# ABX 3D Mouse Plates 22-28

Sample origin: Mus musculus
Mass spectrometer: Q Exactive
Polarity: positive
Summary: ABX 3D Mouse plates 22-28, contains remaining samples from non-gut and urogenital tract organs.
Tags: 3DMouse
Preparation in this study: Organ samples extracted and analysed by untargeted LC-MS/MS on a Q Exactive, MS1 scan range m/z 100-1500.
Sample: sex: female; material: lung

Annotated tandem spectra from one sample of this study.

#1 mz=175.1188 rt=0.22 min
+ (up to 5%): 71.0688 114.1027 [C5H12N3+ (loss of CH3NO2)] 115.0867 [C5H11N2O+ (loss of CH4N2O)] 117.0546 134.0188 157.1086 [C6H13N4O+ (loss of H2O)] | ++ (5 to 25%): 72.0811 [C4H10N+ (loss of C2H5N3O2)] 112.0870 [C5H10N3+ (loss of CH5NO2)] 130.0975 [C5H12N3O+ (loss of CH3NO)] 158.0925 [C6H12N3O2+ (loss of NH3)] | ++++ (over 60%): 60.0561 70.0654 [C4H8N+ (loss of C2H7N3O2)] 116.0706 [C5H10NO2+ (piece *CCCC(N)C(=O)O)] 175.1190 [precursor]
Assignment: Neutral formula C6H14N4O2 ([M+H]+); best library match Arginine, SMILES N=C(N)NCCCC(N)C(=O)O.

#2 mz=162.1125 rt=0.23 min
+ (up to 5%): 84.0445 104.0424 116.0706 | ++ (5 to 25%): 60.0812 [C3H10N+ (loss of C4H6O3)] 85.0285 [C4H5O2+ (loss of C3H11NO)] 102.0914 [C5H12NO+ (loss of C2H4O2)] | +++ (25 to 60%): 103.0390 [C4H7O3+ (loss of C3H9N)] | ++++ (over 60%): 162.1125 [precursor]
Assignment: Composition C7H16NO3+; not identified further. Confidence 1.00.

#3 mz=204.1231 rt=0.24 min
+ (up to 5%): 144.1019 | ++ (5 to 25%): 60.0812 [C3H10N+ (loss of C6H8O4)] 145.0496 [C6H9O4+ (loss of C3H9N)] | +++ (25 to 60%): 204.1232 [precursor] | ++++ (over 60%): 85.0285 [C4H5O2+ (loss of C5H13NO2)]
Assignment: Composition C9H18NO4+; not identified further. Likely class: Carboxylic acids and derivatives. Confidence 1.00.

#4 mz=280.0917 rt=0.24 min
+ (up to 5%): 222.0220 | ++ (5 to 25%): 86.0965 [C5H12N+ (loss of C3H8NaO6P)] | +++ (25 to 60%): 280.0918 [precursor] | ++++ (over 60%): 104.1070 [C5H14NO+ choline] 221.0187 [C5H11NaO6P+ (piece *CCOP(=O)([O-])OCC(O)CO)]
Assignment: Glycero-3-phosphocholine, C[N+](C)(C)CCOP(=O)([O-])OCC(O)CO; C8H20NO6P, [M+Na]+. No standard was run. Confidence 0.98.
Candidates for C8H20NO6P [M+Na]+, with the chance of each: Glycero-3-phosphocholine, C[N+](C)(C)CCOP(=O)([O-])OCC(O)CO (98%); other (2%)

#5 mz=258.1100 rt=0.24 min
+ (up to 5%): 60.0812 [C3H10N+ (loss of C5H11O6P)] 105.1101 | ++ (5 to 25%): 86.0965 [C5H12N+ (loss of C3H9O6P)] 124.9998 [C2H6O4P+ (loss of C6H15NO2)] 140.0681 184.0732 [C5H15NO4P+ (loss of C3H6O2)] 258.1099 [precursor] | ++++ (over 60%): 104.1069 [C5H14NO+ (loss of C3H7O5P)]
Assignment: [M]+ of Glycero-3-phosphocholine (C8H21NO6P); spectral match. C[N+](C)(C)CCOP(=O)(O)OCC(O)CO. (Lipids and lipid-like molecules > Glycerophospholipids)

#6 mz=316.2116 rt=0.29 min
+ (up to 5%): 84.0810 115.0390 [C5H7O3+] 128.1070 169.9857 216.1235 [C10H18NO4+ (loss of C6H12O)] | ++ (5 to 25%): 62.0605 [C2H8NO+] 81.0701 [C6H9+] 123.1168 [C9H15+ (loss of C7H15NO5)] | +++ (25 to 60%): 316.2117 [precursor] | ++++ (over 60%): 102.0914 [C5H12NO+]
Assignment: C16H30NO5+; most likely C16H29NO5 as [M+H]+. No structure assigned. Likely class: Fatty Acyls. Confidence 0.90.
Candidates for C16H29NO5 [M+H]+, with the chance of each: COC(=O)CCC(=O)OCCN1C(C)(C)CC(O)CC1(C)C (11%); CC1(C)CC(OC(=O)CCCC(=O)O)CC(C)(C)N1CCO (in silico) (3%); COC(=O)CCC(=O)OC1CC(C)(C)N(CCO)C(C)(C)C1 (in silico) (3%); other (83%)

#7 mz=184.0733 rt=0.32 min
+ (up to 5%): 71.0732 87.0998 98.9843 [H4O4P+ (loss of C5H11N)] 104.1071 [C5H14NO+ choline] | ++ (5 to 25%): 60.0812 [C3H10N+ protonated trimethylamine] | +++ (25 to 60%): 86.0965 [C5H12N+ (loss of H3PO4)] 124.9999 [C2H6O4P+ (loss of C3H9N)] | ++++ (over 60%): 184.0734 [precursor]
Assignment: Level 2: Phosphocholine | C5H15NO4P | [M]+ | C[N+](C)(C)CCOP(=O)(O)O. Class: Organic nitrogen compounds / Organonitrogen compounds.

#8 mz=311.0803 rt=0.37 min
+ (up to 5%): 127.0503 [C5H7N2O2+ (loss of C7H8N2O2S)] 154.0611 [C6H8N3O2+ (loss of C6H7NO2S)] 157.0147 157.0808 173.0583 230.0794 | ++ (5 to 25%): 68.0498 92.0495 [C6H6N+] 155.0689 218.0231 [C6H8N3O4S+ (loss of C6H7N)] 245.1032 [C12H13N4O2+ (loss of H2O2S)] | +++ (25 to 60%): 108.0444 [C6H6NO+] | ++++ (over 60%): 156.0114 [C6H6NO2S+ (loss of C6H9N3O2)] 156.0769 [C6H10N3O2+ (loss of C6H5NO2S)] 311.0805 [precursor]
Assignment: Level 2: Sulfadimethoxine | C12H14N4O4S | [M+H]+ | COc1cc(NS(=O)(=O)c2ccc(N)cc2)nc(OC)n1 Alternative with the same formula: Sulfadoxine (COc1ncnc(NS(=O)(=O)c2ccc(N)cc2)c1OC).

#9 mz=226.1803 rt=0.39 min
++ (5 to 25%): 55.0548 [C4H7+ (loss of C9H17NO2)] 57.0704 [C4H9+ (loss of C9H15NO2)] 67.0546 [C5H7+ (loss of C8H17NO2)] 69.0702 [C5H9+ (loss of C8H15NO2)] 93.0699 [C7H9+ (loss of C6H15NO2)] 97.1012 [C7H13+ (loss of C6H11NO2)] 107.0855 [C8H11+ (loss of C5H13NO2)] 111.0801 [C7H11O+ (loss of C6H13NO)] 121.1015 [C9H13+ (loss of C4H11NO2)] 124.1121 [C8H14N+ (loss of C5H10O2)] 181.1583 [C12H21O+ (loss of CH3NO)] 198.1855 | +++ (25 to 60%): 81.0701 [C6H9+ (loss of C7H15NO2)] 83.0857 [C6H11+ (loss of C7H13NO2)] 95.0856 [C7H11+ (loss of C6H13NO2)] 163.1484 [C12H19+ (loss of CH5NO2)] | ++++ (over 60%): 180.1745 [C12H22N+ (loss of CH2O2)] 226.1802 [precursor]
Assignment: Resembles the [M+H-H2O]+ spectrum of FA 13:1;O2 (m/z 227.1642); the precursor differs by +HN -O. That gives C13H24NO2+. Likely change: O replaced by NH (such as acid to amide). The link is tentative.

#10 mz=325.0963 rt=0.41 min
+ (up to 5%): 68.0502 [C4H6N+] 82.0655 [C5H8N+] 106.0654 [C7H8N+] 107.0728 169.0857 [C9H13O3+ (loss of C4H4N4OS)] 218.0224 [C6H8N3O4S+ (loss of C7H9N)] 231.0871 [C11H11N4O2+ (loss of C2H6O2S)] | ++ (5 to 25%): 108.0443 [C6H6NO+] 112.0503 [C4H6N3O+] 142.0616 [C5H8N3O2+ (loss of C8H9NO2S)] 170.0923 [C7H12N3O2+ (loss of C6H5NO2S)] 259.1191 [C13H15N4O2+ (loss of H2O2S)] 297.0642 | +++ (25 to 60%): 122.0600 [C7H8NO+] 156.0114 [C6H6NO2S+ (loss of C7H11N3O2)] 156.0769 [C6H10N3O2+ (loss of C7H7NO2S)] 170.0273 [C7H8NO2S+ (loss of C6H9N3O2)] | ++++ (over 60%): 325.0963 [precursor]
Assignment: C13H17N4O4S+; most likely C13H16N4O4S as [M+H]+. No structure assigned. Likely class: Benzene and substituted derivatives. Confidence 0.98.

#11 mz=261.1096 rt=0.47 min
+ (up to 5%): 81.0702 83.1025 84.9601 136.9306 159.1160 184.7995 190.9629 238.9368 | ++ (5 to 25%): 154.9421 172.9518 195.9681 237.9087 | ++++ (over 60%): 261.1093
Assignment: Unknown.

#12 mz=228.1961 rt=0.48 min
++ (5 to 25%): 55.0547 [C4H7+ (loss of C9H19NO2)] 69.0704 [C5H9+ (loss of C8H17NO2)] 91.0547 [C7H7+ (loss of C6H19NO2)] 97.0650 [C6H9O+ (loss of C7H17NO)] 119.0854 [C9H11+ (loss of C4H15NO2)] 147.1172 [C11H15+ (loss of C2H11NO2)] 187.9169 193.1588 [C13H21O+ (loss of H2O + NH3)] 211.1687 [C13H23O2+ (loss of NH3)] 228.1973 [precursor] | +++ (25 to 60%): 67.0545 [C5H7+ (loss of C8H19NO2)] 81.0701 [C6H9+ (loss of C7H17NO2)] 83.0855 [C6H11+ (loss of C7H15NO2)] 97.1013 [C7H13+ (loss of C6H13NO2)] 133.1014 [C10H13+ (loss of C3H13NO2)] | ++++ (over 60%): 95.0856 [C7H11+ (loss of C6H15NO2)] 109.1012 [C8H13+ (loss of C5H13NO2)] 175.1482 [C13H19+ (loss of 2 H2O + NH3)]
Assignment: Composition C13H26NO2+; not identified further. Confidence 1.00.

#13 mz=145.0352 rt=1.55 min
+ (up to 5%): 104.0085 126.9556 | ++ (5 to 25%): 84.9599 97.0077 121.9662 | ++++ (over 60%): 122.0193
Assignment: Unassigned.

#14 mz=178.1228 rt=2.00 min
+ (up to 5%): 140.9508 | ++ (5 to 25%): 58.0657 [C3H8N+ (loss of C8H8O)] 88.0219 91.0542 [C7H7+ (loss of C4H9NO)] 96.9375 154.9424 155.9748 172.9535 | +++ (25 to 60%): 119.0491 [C8H7O+ (loss of C3H9N)] | ++++ (over 60%): 178.1222 [precursor]
Assignment: Composition C11H16NO+; not identified further. Confidence 1.00.
Candidates for C11H16NO [M]+, with the chance of each: trimethyl(phenacyl)azanium, C[N+](C)(C)CC(=O)c1ccccc1 (23%); (3-formylphenyl)methyl-trimethylazanium, C[N+](C)(C)Cc1cccc(C=O)c1 (18%); (2-formylphenyl)methyl-trimethylazanium, C[N+](C)(C)Cc1ccccc1C=O (17%); (4-formylphenyl)methyl-trimethylazanium, C[N+](C)(C)Cc1ccc(C=O)cc1 (4%); other (38%)

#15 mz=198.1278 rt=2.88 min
+ (up to 5%): 84.9599 100.0763 106.0652 181.1017 198.1270 [precursor] | ++ (5 to 25%): 74.0965 174.9849 | ++++ (over 60%): 91.0543 [C7H7+ (loss of C7H9N)]
Assignment: Composition C14H16N+; not identified further. Likely class: Benzene and substituted derivatives. Confidence 1.00.

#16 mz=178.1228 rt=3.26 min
+ (up to 5%): 110.8541 137.9643 139.0974 148.9799 155.9376 | ++ (5 to 25%): 58.0656 [C3H8N+ (loss of C8H8O)] 88.0216 91.0543 [C7H7+ (loss of C4H9NO)] 146.9759 154.9415 155.9751 172.9526 | +++ (25 to 60%): 119.0494 [C8H7O+ (loss of C3H9N)] | ++++ (over 60%): 178.1226 [precursor]
Assignment: Composition C11H16NO+; not identified further. Confidence 1.00.
Candidates for C11H16NO [M]+, with the chance of each: (2-formylphenyl)methyl-trimethylazanium, C[N+](C)(C)Cc1ccccc1C=O (12%); trimethyl(phenacyl)azanium, C[N+](C)(C)CC(=O)c1ccccc1 (12%); (3-formylphenyl)methyl-trimethylazanium, C[N+](C)(C)Cc1cccc(C=O)c1 (11%); (4-formylphenyl)methyl-trimethylazanium, C[N+](C)(C)Cc1ccc(C=O)cc1 (5%); other (60%)

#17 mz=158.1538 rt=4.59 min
+ (up to 5%): 55.9349 57.0339 76.9333 94.9436 97.0077 106.9922 116.1068 135.9456 135.9698 146.9610 153.9563 | ++ (5 to 25%): 57.0703 [C4H9+ (loss of C5H11NO)] 117.9596 125.0026 128.9508 | +++ (25 to 60%): 102.0914 [C5H12NO+ (loss of C4H8)] | ++++ (over 60%): 158.1541 [precursor]
Assignment: C9H20NO+; most likely C9H19NO as [M+H]+. No structure assigned. Confidence 0.92.

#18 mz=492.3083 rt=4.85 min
++ (5 to 25%): 60.0811 [C3H10N+] 86.0963 [C5H12N+] 125.0001 [C2H6O4P+] 308.1341 | ++++ (over 60%): 104.1069 [C5H14NO+] 184.0730 [C5H15NO4P+]
Assignment: Lipid: LPC 16:2 (C24H46NO7P, [M+H]+).

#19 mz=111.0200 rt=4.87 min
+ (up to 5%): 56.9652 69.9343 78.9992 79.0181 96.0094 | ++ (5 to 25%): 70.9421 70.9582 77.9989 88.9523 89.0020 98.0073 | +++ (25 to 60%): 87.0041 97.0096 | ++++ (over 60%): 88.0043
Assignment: No annotation.

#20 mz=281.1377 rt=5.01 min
+ (up to 5%): 55.0547 71.0495 81.0338 99.0437 [C5H7O2+ (loss of C10H14O3)] 119.0851 [C9H11+ (loss of C6H10O5)] 136.0834 230.1980 | ++ (5 to 25%): 57.0340 [C3H5O+] 61.0288 [C2H5O2+] 83.0493 [C5H7O+ (loss of C10H14O4)] 85.0286 [C4H5O2+ (loss of C11H16O3)] 91.0389 [C3H7O3+ (loss of C12H14O2)] 111.0441 [C6H7O2+ (loss of C9H14O3)] 129.0544 [C6H9O3+ (loss of C9H12O2)] 147.0653 [C6H11O4+ (loss of C9H10O)] | +++ (25 to 60%): 69.0338 [C4H5O+] 107.0856 [C8H11+ (loss of C7H10O5)] | ++++ (over 60%): 135.0804 [C9H11O+ (loss of C6H10O4)]
Assignment: Composition C15H21O5+; not identified further. Confidence 1.00.
Candidates for C15H22O6 [M+H-H2O]+, with the chance of each: Cc1ccc(C2OC(CO)C(O)C(C(O)CO)O2)cc1C (27%); Cc1ccc(C2OCC(O)C(C(O)C(O)CO)O2)cc1C (9%); Cc1ccc(C2OCC(O)C(C(O)C(O)CO)O2)c(C)c1 (7%); other (57%)

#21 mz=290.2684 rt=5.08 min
+ (up to 5%): 57.0703 [C4H9+] 60.0447 71.0857 86.0600 118.0864 [C5H12NO2+ (loss of C11H24O)] 243.2508 272.2571 | ++ (5 to 25%): 56.0499 [C3H6N+] 58.0655 [C3H8N+] 74.0602 [C3H8NO+] 88.0757 [C4H10NO+] 122.0813 [C4H12NO3+ (loss of C12H24)] | +++ (25 to 60%): 242.2478 [C15H32NO+ (loss of CH4O2)] | ++++ (over 60%): 290.2686 [precursor]
Assignment: Composition C16H36NO3+; not identified further. Likely class: Organonitrogen compounds. Confidence 0.99.

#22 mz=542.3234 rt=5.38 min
+ (up to 5%): 60.0811 262.8482 352.6996 461.9231 542.3272 [precursor] | ++ (5 to 25%): 86.0965 [C5H12N+] 124.9999 [C2H6O4P+] | ++++ (over 60%): 104.1070 [C5H14NO+] 184.0734 [C5H15NO4P+]
Assignment: LPC 20:5, C28H48NO7P, [M+H]+; lysophosphatidylcholine by its class-specific fragments. Double-bond position and branching are not determined.

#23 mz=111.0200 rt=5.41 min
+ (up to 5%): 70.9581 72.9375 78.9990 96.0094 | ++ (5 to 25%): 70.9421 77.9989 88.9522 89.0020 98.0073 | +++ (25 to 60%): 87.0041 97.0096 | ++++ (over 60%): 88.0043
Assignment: Unknown.

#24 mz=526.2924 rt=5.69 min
++ (5 to 25%): 55.0547 [C4H7+] 81.0700 [C6H9+] 95.0857 [C7H11+] 105.0698 [C8H9+] 107.0856 [C8H11+] 117.0698 [C9H9+] 119.0855 [C9H11+] 121.1012 [C9H13+] 131.0853 [C10H11+] 133.1012 [C10H13+] 145.1011 [C11H13+] 157.1015 [C12H13+] 386.2774 | +++ (25 to 60%): 67.0546 [C5H7+] 79.0544 [C6H7+] 91.0543 [C7H7+] 93.0700 [C7H9+] | ++++ (over 60%): 385.2738 [C25H37O3+ (loss of C2H8NO4P)]
Assignment: LPE 22:6, C27H44NO7P, [M+H]+; lysophosphatidylethanolamine by its class-specific fragments.

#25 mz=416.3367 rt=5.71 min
+ (up to 5%): 86.0316 103.0389 119.0856 144.1011 384.1446 | ++ (5 to 25%): 60.0812 [C3H10N+] 145.0492 [C6H9O4+] | +++ (25 to 60%): 416.3373 [precursor] | ++++ (over 60%): 85.0285 [C4H5O2+]
Assignment: [M+H]+ of CAR 16:0;O, C23H45NO5 (rule-based lipid annotation). The places of the oxygens and of any double bond are not determined.

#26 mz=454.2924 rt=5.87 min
+ (up to 5%): 69.0702 81.0700 [C6H9+] 97.1011 123.1169 257.2478 282.2795 | ++ (5 to 25%): 57.0340 [C3H5O+] 57.0704 [C4H9+] 71.0858 [C5H11+] 83.0857 [C6H11+] 85.1014 [C6H13+] 95.0856 [C7H11+] 109.1013 [C8H13+] 314.2768 | ++++ (over 60%): 313.2734 [C19H37O3+ (loss of C2H8NO4P)]
Assignment: lysophosphatidylethanolamine; LPE 16:0; C21H44NO7P; [M+H]+. Branching and the place of the chain on the backbone are not determined.

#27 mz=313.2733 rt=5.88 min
+ (up to 5%): 218.8686 | ++ (5 to 25%): 57.0341 [C3H5O+] 67.0546 [C5H7+] 69.0702 [C5H9+] 81.0701 [C6H9+] 83.0856 [C6H11+] 97.1011 [C7H13+] 109.1013 [C8H13+] 123.1167 [C9H15+ (loss of C10H22O3)] 192.9114 239.2385 248.8997 257.2477 [C16H33O2+ (loss of C3H4O)] | +++ (25 to 60%): 71.0859 [C5H11+] 85.1013 [C6H13+] 95.0856 [C7H11+] | ++++ (over 60%): 57.0704 [C4H9+] 313.2733 [precursor]
Assignment: Composition C19H37O3+; not identified further. Likely class: Glycerolipids. May be an in-source fragment. Confidence 1.00. May be an in-source fragment of 26.

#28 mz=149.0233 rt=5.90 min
+ (up to 5%): 65.0390 [C5H5+ (loss of C3O3)] 67.9352 71.9294 89.9400 93.0337 [C6H5O+ (loss of C2O2)] 93.0698 105.0334 [C7H5O+ (loss of CO2)] 107.0854 107.9506 111.0444 121.1011 122.0196 125.9609 140.9506 | ++ (5 to 25%): 130.9667 | +++ (25 to 60%): 121.0284 [C7H5O2+ (loss of CO)] | ++++ (over 60%): 149.0235 [precursor]
Assignment: Composition C8H5O3+; not identified further. Confidence 0.90.

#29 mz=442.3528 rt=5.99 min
+ (up to 5%): 62.0263 69.0701 80.0840 81.0700 114.0097 144.1019 145.0494 | ++ (5 to 25%): 60.0811 [C3H10N+] | +++ (25 to 60%): 442.3516 [precursor] | ++++ (over 60%): 85.0285 [C4H5O2+]
Assignment: Lipid: CAR 18:1;O (C25H47NO5, [M+H]+).
